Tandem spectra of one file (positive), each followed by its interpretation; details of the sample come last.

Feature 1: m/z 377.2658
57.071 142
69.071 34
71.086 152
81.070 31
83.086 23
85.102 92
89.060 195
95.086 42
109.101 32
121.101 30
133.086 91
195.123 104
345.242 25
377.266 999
Likely formula C21H38O4 ([M+Na]+, ion C21H38NaO4+). tR 10.5 min.
Assigned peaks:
- 377.266 = precursor
- 121.101 = C9H13+
- 109.101 = C8H13+
- 95.086 = C7H11+
- 85.102 = C6H13+
- 83.086 = C6H11+
- 81.070 = C6H9+
- 71.086 = C5H11+
- 69.071 = C5H9+
- 57.071 = C4H9+
Candidates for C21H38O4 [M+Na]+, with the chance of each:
- CCCCCC(C)(O)CCC1CCC(=O)C1CCCCCCC(=O)O, p=0.08
- none of these, p=0.92

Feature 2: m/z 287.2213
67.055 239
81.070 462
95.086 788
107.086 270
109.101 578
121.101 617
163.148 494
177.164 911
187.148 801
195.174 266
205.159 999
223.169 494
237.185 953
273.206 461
Likely formula C16H30O4 ([M+H]+, ion C16H31O4+). Likely class: Fatty Acyls. tR 10.3 min.
Assigned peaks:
- 273.206 = C15H29O4+
- 237.185 = C15H25O2+
- 223.169 = C14H23O2+
- 205.159 = C14H21O+
- 195.174 = C13H23O+
- 187.148 = C14H19+
- 177.164 = C13H21+
- 121.101 = C9H13+
- 109.101 = C8H13+
- 107.086 = C8H11+
- 95.086 = C7H11+
- 81.070 = C6H9+
- 67.055 = C5H7+
Candidates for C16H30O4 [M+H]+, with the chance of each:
- Dimethyl tetradecanedioate, COC(=O)CCCCCCCCCCCCC(=O)OC, p=0.13
- none of these, p=0.87

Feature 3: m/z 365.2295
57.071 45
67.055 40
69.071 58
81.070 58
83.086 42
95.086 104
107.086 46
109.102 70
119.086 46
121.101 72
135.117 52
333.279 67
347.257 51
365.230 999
Ion formula C19H34NaO5+; adduct and structure open. This ion alone may not settle the call. tR 10.2 min.
Assigned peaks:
- 365.230 = precursor
- 135.117 = C10H15+
- 121.101 = C9H13+
- 119.086 = C9H11+
- 109.102 = C8H13+
- 107.086 = C8H11+
- 95.086 = C7H11+
- 83.086 = C6H11+
- 81.070 = C6H9+
- 69.071 = C5H9+
- 67.055 = C5H7+
- 57.071 = C4H9+

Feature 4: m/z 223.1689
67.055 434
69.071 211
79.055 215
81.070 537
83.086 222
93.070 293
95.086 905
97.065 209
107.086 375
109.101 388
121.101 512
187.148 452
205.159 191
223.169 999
Ion formula C14H23O2+; adduct and structure open. tR 10.4 min.
Assigned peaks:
- 223.169 = precursor
- 205.159 = C14H21O+
- 187.148 = C14H19+
- 121.101 = C9H13+
- 109.101 = C8H13+
- 107.086 = C8H11+
- 97.065 = C6H9O+
- 95.086 = C7H11+
- 93.070 = C7H9+
- 83.086 = C6H11+
- 81.070 = C6H9+
- 79.055 = C6H7+
- 69.071 = C5H9+
- 67.055 = C5H7+

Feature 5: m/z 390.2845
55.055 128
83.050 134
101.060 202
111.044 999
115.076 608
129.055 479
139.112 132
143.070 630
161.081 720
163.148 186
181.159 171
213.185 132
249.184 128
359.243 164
Likely formula C20H36O6 ([M+NH4]+, ion C20H40NO6+). Likely class: Fatty Acyls. tR 10.3 min.
Assigned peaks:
- 213.185 = C13H25O2+
- 181.159 = C12H21O+
- 163.148 = C12H19+
- 161.081 = C7H13O4+
- 143.070 = C7H11O3+
- 139.112 = C9H15O+
- 129.055 = C6H9O3+
- 115.076 = C6H11O2+
- 111.044 = C6H7O2+
- 101.060 = C5H9O2+
- 83.050 = C5H7O+
- 55.055 = C4H7+

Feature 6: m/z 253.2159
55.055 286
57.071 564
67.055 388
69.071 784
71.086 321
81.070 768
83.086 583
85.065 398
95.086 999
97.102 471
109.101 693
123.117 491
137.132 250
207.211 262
Ion formula C16H29O2+; adduct and structure open. Likely class: Fatty Acyls. tR 10.5 min.
Assigned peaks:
- 207.211 = C15H27+
- 137.132 = C10H17+
- 123.117 = C9H15+
- 109.101 = C8H13+
- 97.102 = C7H13+
- 95.086 = C7H11+
- 85.065 = C5H9O+
- 83.086 = C6H11+
- 81.070 = C6H9+
- 71.086 = C5H11+
- 69.071 = C5H9+
- 67.055 = C5H7+
- 57.071 = C4H9+
- 55.055 = C4H7+

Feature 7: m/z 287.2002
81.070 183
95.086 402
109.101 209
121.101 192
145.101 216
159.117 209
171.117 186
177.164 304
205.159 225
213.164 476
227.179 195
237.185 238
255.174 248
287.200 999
Ion formula C19H27O2+; adduct and structure open. tR 10.1 min.
Assigned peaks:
- 287.200 = precursor
- 255.174 = C18H23O+
- 237.185 = C15H25O2+
- 227.179 = C17H23+
- 213.164 = C16H21+
- 205.159 = C14H21O+
- 177.164 = C13H21+
- 171.117 = C13H15+
- 159.117 = C12H15+
- 145.101 = C11H13+
- 121.101 = C9H13+
- 109.101 = C8H13+
- 95.086 = C7H11+
- 81.070 = C6H9+

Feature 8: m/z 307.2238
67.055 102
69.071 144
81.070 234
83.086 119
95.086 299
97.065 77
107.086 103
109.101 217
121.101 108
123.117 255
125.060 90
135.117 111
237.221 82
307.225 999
Ion formula C17H32NaO3+; adduct and structure open. This ion alone may not settle the call. tR 10.5 min.
Assigned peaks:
- 307.225 = precursor
- 237.221 = C16H29O+
- 135.117 = C10H15+
- 125.060 = C7H9O2+
- 123.117 = C9H15+
- 121.101 = C9H13+
- 109.101 = C8H13+
- 107.086 = C8H11+
- 97.065 = C6H9O+
- 95.086 = C7H11+
- 83.086 = C6H11+
- 81.070 = C6H9+
- 69.071 = C5H9+
- 67.055 = C5H7+

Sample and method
Source given for the study: environmental samples
Method: laboratory 9
Extract: PPL solid-phase extraction
Material: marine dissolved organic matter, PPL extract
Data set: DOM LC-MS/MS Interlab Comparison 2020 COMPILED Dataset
